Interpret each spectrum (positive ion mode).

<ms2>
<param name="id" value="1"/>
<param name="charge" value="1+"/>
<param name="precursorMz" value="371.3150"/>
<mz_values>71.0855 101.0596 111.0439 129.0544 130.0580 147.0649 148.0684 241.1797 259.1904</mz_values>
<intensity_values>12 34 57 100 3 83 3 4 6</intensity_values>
<label>"C5H11+" "C5H9O2+" "C6H7O2+" "C6H9O3+" "" "C6H11O4+" "" "C14H25O3+ (piece *C(=O)CCCCC(=O)OCC(CC)CCCC)" "C14H27O4+ (piece *OC(=O)CCCCC(=O)OCC(CC)CCCC)"</label>
</ms2>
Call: [M+H]+ of Di(2-ethylhexyl) adipate (C22H42O4); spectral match. CCCCC(CC)COC(=O)CCCCC(=O)OCC(CC)CCCC. Compound class: Lipids and lipid-like molecules / Fatty Acyls. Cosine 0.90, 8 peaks. Elutes at 16.4 min. CE 25.

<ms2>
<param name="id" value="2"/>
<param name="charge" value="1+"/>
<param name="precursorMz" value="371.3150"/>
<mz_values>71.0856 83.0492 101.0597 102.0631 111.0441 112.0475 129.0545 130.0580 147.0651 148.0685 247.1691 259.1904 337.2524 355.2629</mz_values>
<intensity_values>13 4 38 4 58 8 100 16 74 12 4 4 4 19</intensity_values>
<label>"C5H11+" "C5H7O+" "C5H9O2+" "" "C6H7O2+" "" "C6H9O3+" "" "C6H11O4+" "" "" "C14H27O4+" "" ""</label>
</ms2>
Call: Level 3: C22H42O4 | [M+H]+ | Di(2-ethylhexyl) adipate or isomer | CCCCC(CC)COC(=O)CCCCC(=O)OCC(CC)CCCC. Class: Fatty Acyls. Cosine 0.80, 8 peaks. Elutes at 16.4 min. CE 25.

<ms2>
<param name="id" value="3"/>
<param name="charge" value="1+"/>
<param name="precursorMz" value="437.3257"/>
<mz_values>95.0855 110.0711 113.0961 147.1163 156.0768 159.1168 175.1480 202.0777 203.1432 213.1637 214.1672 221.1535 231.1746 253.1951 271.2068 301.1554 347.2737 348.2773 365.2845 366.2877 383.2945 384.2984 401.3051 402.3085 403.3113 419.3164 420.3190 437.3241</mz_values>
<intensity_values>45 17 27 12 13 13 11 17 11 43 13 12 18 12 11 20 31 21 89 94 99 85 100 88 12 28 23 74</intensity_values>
<label>"C7H11+" "" "C7H13O+" "C11H15+" "" "C12H15+" "C13H19+" "" "C14H19O+" "C16H21+" "" "C14H21O2+" "C16H23O+" "" "" "" "C26H35+" "" "C26H37O+" "" "C26H39O2+" "" "C26H41O3+" "" "" "C26H43O4+" "" "precursor"</label>
</ms2>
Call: Composition C26H45O5+; not identified further. Class: Steroids and steroid derivatives. Estimated probability 0.99. Elutes at 16.5 min. CE 25.

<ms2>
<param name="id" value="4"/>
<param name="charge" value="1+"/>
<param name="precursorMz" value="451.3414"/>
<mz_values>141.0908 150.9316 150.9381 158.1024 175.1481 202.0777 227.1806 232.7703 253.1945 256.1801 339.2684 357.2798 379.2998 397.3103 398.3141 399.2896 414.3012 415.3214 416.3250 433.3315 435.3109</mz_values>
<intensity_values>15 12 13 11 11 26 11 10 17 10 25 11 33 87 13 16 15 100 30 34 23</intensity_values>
<label>"C8H13O2+" "" "" "" "C13H19+" "" "" "" "" "" "C24H35O+" "C24H37O2+" "C27H39O+" "C27H41O2+" "" "C26H39O3+" "" "C27H43O3+" "" "C27H45O4+" "C26H43O5+"</label>
</ms2>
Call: Composition C27H47O5+; not identified further. Class: Steroids and steroid derivatives. Estimated probability 0.99. Elutes at 16.5 min. CE 25.

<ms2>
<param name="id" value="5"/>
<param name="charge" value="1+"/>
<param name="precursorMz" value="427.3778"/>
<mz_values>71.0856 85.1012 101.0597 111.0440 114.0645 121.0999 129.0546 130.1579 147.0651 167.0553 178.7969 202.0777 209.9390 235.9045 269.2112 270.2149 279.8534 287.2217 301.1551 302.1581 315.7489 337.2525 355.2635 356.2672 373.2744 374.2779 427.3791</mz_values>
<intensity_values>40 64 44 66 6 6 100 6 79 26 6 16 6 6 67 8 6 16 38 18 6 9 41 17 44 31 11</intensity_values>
<label>"C5H11+" "C6H13+" "C5H9O2+" "C6H7O2+" "" "" "C6H9O3+" "" "C6H11O4+" "" "" "" "" "" "C16H29O3+" "" "" "C16H31O4+" "" "" "" "" "" "" "" "" "precursor"</label>
</ms2>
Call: Likely formula C26H50O4 ([M+H]+, ion C26H51O4+). Class: Fatty Acyls. Estimated probability 0.94. Elutes at 16.5 min. CE 25.
Possible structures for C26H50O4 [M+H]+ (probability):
bis(8-methylnonyl) hexanedioate, CC(C)CCCCCCCOC(=O)CCCCC(=O)OCCCCCCCC(C)C, p=0.20
didecyl hexanedioate, CCCCCCCCCCOC(=O)CCCCC(=O)OCCCCCCCCCC, p=0.05
CC(C)CCCC(C)CCOC(=O)CCCCC(=O)OCCC(C)CCCC(C)C (in silico), p=0.04
bis(5-methyl-2-propan-2-ylhexyl) hexanedioate, CC(C)CCC(COC(=O)CCCCC(=O)OCC(CCC(C)C)C(C)C)C(C)C, p=0.04
bis(2-ethyloctyl) hexanedioate, CCCCCCC(CC)COC(=O)CCCCC(=O)OCC(CC)CCCCCC, p=0.04
none of these, p=0.63

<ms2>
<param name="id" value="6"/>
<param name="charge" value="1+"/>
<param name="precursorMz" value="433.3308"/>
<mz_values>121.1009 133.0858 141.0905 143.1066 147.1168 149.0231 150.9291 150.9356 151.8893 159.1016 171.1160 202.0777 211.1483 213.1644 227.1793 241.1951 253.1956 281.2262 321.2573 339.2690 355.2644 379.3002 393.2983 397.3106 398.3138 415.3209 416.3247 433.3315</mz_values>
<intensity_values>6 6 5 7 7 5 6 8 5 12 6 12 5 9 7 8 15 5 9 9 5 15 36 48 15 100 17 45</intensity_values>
<label>"C9H13+" "" "C8H13O2+" "C8H15O2+" "C11H15+" "C8H5O3+" "" "" "" "C8H15O3+" "C13H15+" "" "C16H19+" "C16H21+" "C17H23+" "C18H25+" "" "" "C24H33+" "C24H35O+" "" "C27H39O+" "C24H41O4+" "C27H41O2+" "" "C27H43O3+" "" "precursor"</label>
</ms2>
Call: Composition C27H45O4+; not identified further. Class: Steroids and steroid derivatives. Estimated probability 0.95. Elutes at 16.5 min. CE 25.

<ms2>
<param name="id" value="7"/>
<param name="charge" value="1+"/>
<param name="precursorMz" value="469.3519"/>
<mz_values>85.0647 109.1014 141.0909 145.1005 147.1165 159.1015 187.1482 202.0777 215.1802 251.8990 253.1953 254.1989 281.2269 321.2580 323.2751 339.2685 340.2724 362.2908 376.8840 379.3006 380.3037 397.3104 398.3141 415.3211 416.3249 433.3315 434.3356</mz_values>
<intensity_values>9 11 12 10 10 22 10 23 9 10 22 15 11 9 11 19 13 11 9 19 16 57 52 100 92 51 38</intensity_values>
<label>"C5H9O+" "C8H13+" "C8H13O2+" "C11H13+" "C11H15+" "C8H15O3+" "C14H19+" "" "C16H23+" "" "C19H25+" "" "" "C24H33+" "" "C24H35O+" "" "" "" "C27H39O+" "" "C27H41O2+" "" "C27H43O3+" "" "C27H45O4+" ""</label>
</ms2>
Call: Likely formula C27H48O6 ([M+H]+, ion C27H49O6+). Class: Steroids and steroid derivatives. Estimated probability 0.95. Elutes at 16.5 min. CE 25.

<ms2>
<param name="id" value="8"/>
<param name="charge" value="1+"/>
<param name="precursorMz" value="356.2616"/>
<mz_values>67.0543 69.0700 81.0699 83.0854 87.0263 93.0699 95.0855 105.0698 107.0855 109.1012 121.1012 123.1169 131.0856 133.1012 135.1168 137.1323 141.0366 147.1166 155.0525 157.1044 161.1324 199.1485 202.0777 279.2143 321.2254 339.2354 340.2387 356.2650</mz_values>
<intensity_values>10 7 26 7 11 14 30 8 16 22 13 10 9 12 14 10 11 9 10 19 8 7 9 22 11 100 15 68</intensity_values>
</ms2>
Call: Unassigned. Elutes at 16.6 min. CE 25.

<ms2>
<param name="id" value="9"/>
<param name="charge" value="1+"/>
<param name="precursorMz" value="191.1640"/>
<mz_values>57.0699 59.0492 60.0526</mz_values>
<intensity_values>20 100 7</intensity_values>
<label>"C4H9+" "C3H7O+" ""</label>
</ms2>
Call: Likely formula C10H22O3 ([M+H]+, ion C10H23O3+). Class: Organooxygen compounds. Estimated probability 0.99. Elutes at 16.6 min. CE 25.
Possible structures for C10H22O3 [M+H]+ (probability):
1-(1-butoxypropan-2-yloxy)propan-2-ol, CCCCOCC(C)OCC(C)O, p=0.24
2-(2-butoxypropoxy)propan-1-ol, CCCCOC(C)COC(C)CO, p=0.05
3-(3-butoxypropoxy)propan-1-ol, CCCCOCCCOCCCO (in silico), p=0.03
none of these, p=0.68

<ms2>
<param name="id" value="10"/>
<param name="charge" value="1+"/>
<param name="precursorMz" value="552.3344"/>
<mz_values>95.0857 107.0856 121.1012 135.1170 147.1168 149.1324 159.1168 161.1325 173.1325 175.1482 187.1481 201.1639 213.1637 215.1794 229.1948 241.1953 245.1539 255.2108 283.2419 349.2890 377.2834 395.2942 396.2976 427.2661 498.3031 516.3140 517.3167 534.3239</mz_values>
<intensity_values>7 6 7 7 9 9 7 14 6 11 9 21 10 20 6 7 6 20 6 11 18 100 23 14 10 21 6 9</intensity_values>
<label>"C7H11+" "C8H11+" "C9H13+" "C10H15+" "C11H15+" "C11H17+" "C12H15+" "C12H17+" "C13H17+" "C13H19+" "C14H19+" "C15H21+" "C16H21+" "C16H23+" "C17H25+" "C18H25+" "C16H21O2+" "C19H27+" "C21H31+" "C26H37+" "C27H37O+" "C27H39O2+" "" "C27H39O2S+" "C30H44NO3S+" "C30H46NO4S+" "" "C30H48NO5S+"</label>
</ms2>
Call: Best formula C30H49NO6S as [M+H]+; not identified further. Elutes at 16.7 min. CE 25.

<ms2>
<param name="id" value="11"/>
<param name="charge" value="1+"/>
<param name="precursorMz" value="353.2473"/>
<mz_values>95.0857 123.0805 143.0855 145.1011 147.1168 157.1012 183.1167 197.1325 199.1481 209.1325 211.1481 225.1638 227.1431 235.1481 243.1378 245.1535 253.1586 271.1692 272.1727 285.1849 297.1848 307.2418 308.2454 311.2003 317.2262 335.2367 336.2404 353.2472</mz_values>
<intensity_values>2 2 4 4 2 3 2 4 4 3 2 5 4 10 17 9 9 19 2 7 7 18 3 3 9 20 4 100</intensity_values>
<label>"C7H11+" "C8H11O+" "C11H11+" "C11H13+" "C11H15+" "C12H13+" "C14H15+" "C15H17+" "C15H19+" "C16H17+" "C16H19+" "C17H21+" "C16H19O+" "C18H19+" "C16H19O2+" "C16H21O2+" "C18H21O+" "C18H23O2+" "" "C19H25O2+" "C20H25O2+" "C23H31+" "" "C21H27O2+" "C24H29+" "C24H31O+" "" "precursor"</label>
</ms2>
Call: Composition C24H33O2+; not identified further. Class: Steroids and steroid derivatives. May be an in-source fragment. Estimated probability 1.00. Elutes at 16.8 min. CE 25.

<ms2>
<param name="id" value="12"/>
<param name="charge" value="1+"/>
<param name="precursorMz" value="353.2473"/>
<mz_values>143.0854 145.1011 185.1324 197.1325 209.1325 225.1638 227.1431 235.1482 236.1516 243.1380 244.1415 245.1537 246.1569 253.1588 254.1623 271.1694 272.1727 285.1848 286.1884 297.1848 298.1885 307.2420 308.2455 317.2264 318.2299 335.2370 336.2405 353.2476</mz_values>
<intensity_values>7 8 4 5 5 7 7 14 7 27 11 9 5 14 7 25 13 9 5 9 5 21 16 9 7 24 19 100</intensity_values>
<label>"C11H11+" "C11H13+" "C14H17+" "C15H17+" "C16H17+" "C17H21+" "C16H19O+" "C18H19+" "" "C16H19O2+" "" "C16H21O2+" "" "C18H21O+" "" "C18H23O2+" "" "C19H25O2+" "" "C20H25O2+" "" "C23H31+" "" "C24H29+" "" "C24H31O+" "" "precursor"</label>
</ms2>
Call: Composition C24H33O2+; not identified further. Class: Steroids and steroid derivatives. May be an in-source fragment. Estimated probability 1.00. Elutes at 16.8 min. CE 25.

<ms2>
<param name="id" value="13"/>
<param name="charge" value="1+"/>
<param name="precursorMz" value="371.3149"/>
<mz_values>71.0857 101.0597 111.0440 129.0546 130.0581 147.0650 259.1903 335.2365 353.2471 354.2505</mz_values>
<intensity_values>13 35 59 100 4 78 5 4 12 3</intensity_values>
<label>"C5H11+" "C5H9O2+" "C6H7O2+" "C6H9O3+" "" "C6H11O4+" "C14H27O4+ (piece *OC(=O)CCCCC(=O)OCC(CC)CCCC)" "" "" ""</label>
</ms2>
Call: Di(2-ethylhexyl) adipate, C22H42O4, [M+H]+, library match (level 2). SMILES CCCCC(CC)COC(=O)CCCCC(=O)OCC(CC)CCCC. Class: Lipids and lipid-like molecules / Fatty Acyls. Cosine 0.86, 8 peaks. Elutes at 16.8 min. CE 25.

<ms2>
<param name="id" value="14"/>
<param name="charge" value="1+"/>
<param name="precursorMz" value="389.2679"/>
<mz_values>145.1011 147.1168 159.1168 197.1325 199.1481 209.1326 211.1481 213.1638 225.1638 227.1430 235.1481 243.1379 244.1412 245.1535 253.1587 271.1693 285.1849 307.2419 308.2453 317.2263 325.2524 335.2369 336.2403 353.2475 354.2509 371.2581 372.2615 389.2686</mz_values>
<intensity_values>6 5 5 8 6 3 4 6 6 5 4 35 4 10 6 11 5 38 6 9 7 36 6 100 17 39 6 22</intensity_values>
<label>"C11H13+" "C11H15+" "C12H15+" "C15H17+" "C15H19+" "" "" "C16H21+" "C17H21+" "C16H19O+" "" "C16H19O2+" "" "C16H21O2+" "" "C18H23O2+" "C19H25O2+" "C23H31+" "" "C24H29+" "C23H33O+" "C24H31O+" "" "C24H33O2+" "" "C24H35O3+" "" "precursor"</label>
</ms2>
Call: Composition C24H37O4+; not identified further. Class: Steroids and steroid derivatives. May be an in-source fragment. Estimated probability 1.00. Elutes at 16.8 min. CE 25.

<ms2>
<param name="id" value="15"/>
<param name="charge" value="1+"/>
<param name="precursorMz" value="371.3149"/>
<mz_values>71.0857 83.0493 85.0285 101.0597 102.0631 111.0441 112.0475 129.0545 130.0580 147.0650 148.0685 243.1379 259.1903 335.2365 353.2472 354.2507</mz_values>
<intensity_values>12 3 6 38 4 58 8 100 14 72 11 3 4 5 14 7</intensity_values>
<label>"C5H11+" "C5H7O+" "" "C5H9O2+" "" "C6H7O2+" "" "C6H9O3+" "" "C6H11O4+" "" "" "C14H27O4+" "" "" ""</label>
</ms2>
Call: Formula C22H42O4, ion [M+H]+. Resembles Di(2-ethylhexyl) adipate (CCCCC(CC)COC(=O)CCCCC(=O)OCC(CC)CCCC) but not peak for peak; possibly an isomer. Compound class: Lipids and lipid-like molecules > Fatty Acyls. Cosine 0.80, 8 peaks. Elutes at 16.8 min. CE 25.

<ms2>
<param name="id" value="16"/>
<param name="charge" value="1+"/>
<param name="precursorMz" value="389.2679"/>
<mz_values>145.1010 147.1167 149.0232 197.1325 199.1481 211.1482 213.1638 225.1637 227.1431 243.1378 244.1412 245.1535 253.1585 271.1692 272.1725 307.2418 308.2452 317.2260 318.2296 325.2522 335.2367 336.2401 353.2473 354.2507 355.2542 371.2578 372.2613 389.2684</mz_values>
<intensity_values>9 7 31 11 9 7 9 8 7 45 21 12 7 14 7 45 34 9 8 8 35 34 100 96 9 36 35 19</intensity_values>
<label>"C11H13+" "C11H15+" "C8H5O3+" "C15H17+" "C15H19+" "C16H19+" "C16H21+" "C17H21+" "C16H19O+" "C16H19O2+" "" "C16H21O2+" "" "C18H23O2+" "" "C23H31+" "" "C24H29+" "" "C23H33O+" "C24H31O+" "" "C24H33O2+" "" "" "C24H35O3+" "" "precursor"</label>
</ms2>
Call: Composition C24H37O4+; not identified further. Class: Steroids and steroid derivatives. May be an in-source fragment. Estimated probability 1.00. Elutes at 16.8 min. CE 25.

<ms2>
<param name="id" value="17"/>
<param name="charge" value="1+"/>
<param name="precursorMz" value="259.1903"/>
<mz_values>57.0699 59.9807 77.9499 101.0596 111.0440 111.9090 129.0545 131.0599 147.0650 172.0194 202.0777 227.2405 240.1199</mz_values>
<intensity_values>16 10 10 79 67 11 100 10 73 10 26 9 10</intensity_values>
<label>"C4H9+" "" "" "C5H9O2+" "C6H7O2+" "" "C6H9O3+" "" "C6H11O4+" "" "" "" ""</label>
</ms2>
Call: Likely formula C14H26O4 ([M+H]+, ion C14H27O4+). Class: Fatty Acyls. Estimated probability 0.97. Elutes at 16.8 min. CE 25.

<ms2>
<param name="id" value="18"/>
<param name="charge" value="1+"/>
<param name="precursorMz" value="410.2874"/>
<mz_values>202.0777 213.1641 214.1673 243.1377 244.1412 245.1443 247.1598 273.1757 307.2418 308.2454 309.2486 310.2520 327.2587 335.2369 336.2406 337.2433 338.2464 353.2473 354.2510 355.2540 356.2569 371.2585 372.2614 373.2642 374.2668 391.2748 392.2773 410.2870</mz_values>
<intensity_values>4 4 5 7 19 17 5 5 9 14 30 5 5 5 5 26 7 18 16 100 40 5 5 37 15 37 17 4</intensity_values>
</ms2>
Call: No confident match or formula. Elutes at 16.8 min. CE 25.

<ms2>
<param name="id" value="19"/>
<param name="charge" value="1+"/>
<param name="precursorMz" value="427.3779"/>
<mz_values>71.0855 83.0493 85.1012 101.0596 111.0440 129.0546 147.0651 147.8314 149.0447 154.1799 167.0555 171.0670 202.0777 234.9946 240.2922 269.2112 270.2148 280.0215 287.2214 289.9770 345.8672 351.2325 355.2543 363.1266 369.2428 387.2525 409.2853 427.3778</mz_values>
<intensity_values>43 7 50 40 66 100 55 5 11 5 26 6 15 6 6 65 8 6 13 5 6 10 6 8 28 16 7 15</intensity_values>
<label>"C5H11+" "C5H7O+" "C6H13+" "C5H9O2+" "C6H7O2+" "C6H9O3+" "C6H11O4+" "" "" "" "" "" "" "" "" "C16H29O3+" "" "" "C16H31O4+" "" "" "" "" "" "" "" "" "precursor"</label>
</ms2>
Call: Likely formula C26H50O4 ([M+H]+, ion C26H51O4+). Class: Fatty Acyls. Estimated probability 0.97. Elutes at 16.8 min. CE 25.
Possible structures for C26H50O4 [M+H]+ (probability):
bis(8-methylnonyl) hexanedioate, CC(C)CCCCCCCOC(=O)CCCCC(=O)OCCCCCCCC(C)C, p=0.20
didecyl hexanedioate, CCCCCCCCCCOC(=O)CCCCC(=O)OCCCCCCCCCC, p=0.05
CC(C)CCCC(C)CCOC(=O)CCCCC(=O)OCCC(C)CCCC(C)C (in silico), p=0.04
bis(5-methyl-2-propan-2-ylhexyl) hexanedioate, CC(C)CCC(COC(=O)CCCCC(=O)OCC(CCC(C)C)C(C)C)C(C)C, p=0.04
bis(2-ethyloctyl) hexanedioate, CCCCCCC(CC)COC(=O)CCCCC(=O)OCC(CC)CCCCCC, p=0.04
none of these, p=0.63

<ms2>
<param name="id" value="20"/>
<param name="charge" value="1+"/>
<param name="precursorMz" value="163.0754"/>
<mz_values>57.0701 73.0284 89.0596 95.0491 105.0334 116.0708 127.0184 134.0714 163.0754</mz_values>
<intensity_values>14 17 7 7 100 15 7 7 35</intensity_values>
<label>"" "C3H5O2+" "" "C6H7O+" "C7H5O+" "" "" "" "precursor"</label>
</ms2>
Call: Composition C10H11O2+; not identified further. May be an in-source fragment. Estimated probability 1.00. Elutes at 16.9 min. CE 25.

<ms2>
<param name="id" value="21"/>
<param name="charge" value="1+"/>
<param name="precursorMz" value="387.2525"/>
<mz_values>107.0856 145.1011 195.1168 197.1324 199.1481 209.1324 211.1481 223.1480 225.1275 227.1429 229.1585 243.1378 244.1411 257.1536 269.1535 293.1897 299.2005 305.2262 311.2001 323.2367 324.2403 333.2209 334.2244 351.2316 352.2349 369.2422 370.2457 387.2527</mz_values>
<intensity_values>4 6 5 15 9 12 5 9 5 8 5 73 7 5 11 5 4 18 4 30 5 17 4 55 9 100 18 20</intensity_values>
<label>"C8H11+" "C11H13+" "C15H15+" "C15H17+" "C15H19+" "C16H17+" "C16H19+" "C17H19+" "C16H17O+" "C16H19O+" "C16H21O+" "C16H19O2+" "" "C17H21O2+" "C18H21O2+" "C21H25O+" "" "C23H29+" "" "C23H31O+" "" "C24H29O+" "" "C24H31O2+" "" "C24H33O3+" "" "precursor"</label>
</ms2>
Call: Composition C24H35O4+; not identified further. Class: Steroids and steroid derivatives. May be an in-source fragment. Estimated probability 1.00. Elutes at 17.0 min. CE 25.

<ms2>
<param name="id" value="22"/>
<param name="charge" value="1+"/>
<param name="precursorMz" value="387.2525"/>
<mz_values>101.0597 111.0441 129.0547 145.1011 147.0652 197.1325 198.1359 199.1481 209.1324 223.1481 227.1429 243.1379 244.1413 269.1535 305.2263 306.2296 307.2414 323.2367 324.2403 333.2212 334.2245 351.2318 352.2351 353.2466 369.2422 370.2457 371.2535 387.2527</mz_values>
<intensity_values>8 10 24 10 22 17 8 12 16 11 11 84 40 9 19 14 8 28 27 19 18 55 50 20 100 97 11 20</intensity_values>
<label>"C5H9O2+" "C6H7O2+" "C6H9O3+" "C11H13+" "C6H11O4+" "C15H17+" "" "C15H19+" "C16H17+" "C17H19+" "C16H19O+" "C16H19O2+" "" "C18H21O2+" "C23H29+" "" "C23H31+" "C23H31O+" "" "C24H29O+" "" "C24H31O2+" "" "" "C24H33O3+" "" "" "precursor"</label>
</ms2>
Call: Composition C24H35O4+; not identified further. Class: Steroids and steroid derivatives. May be an in-source fragment. Estimated probability 1.00. Elutes at 17.0 min. CE 25.

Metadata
Species: Homo sapiens
Instrument: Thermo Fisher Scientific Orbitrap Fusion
Clinical group: maternal vitamin D sufficient (25-D >45 ng/mL)
Material: infant stool
Extract: methanol
This injection: vitamin d status: High; sample source: Infant Stool MS Ionization
Data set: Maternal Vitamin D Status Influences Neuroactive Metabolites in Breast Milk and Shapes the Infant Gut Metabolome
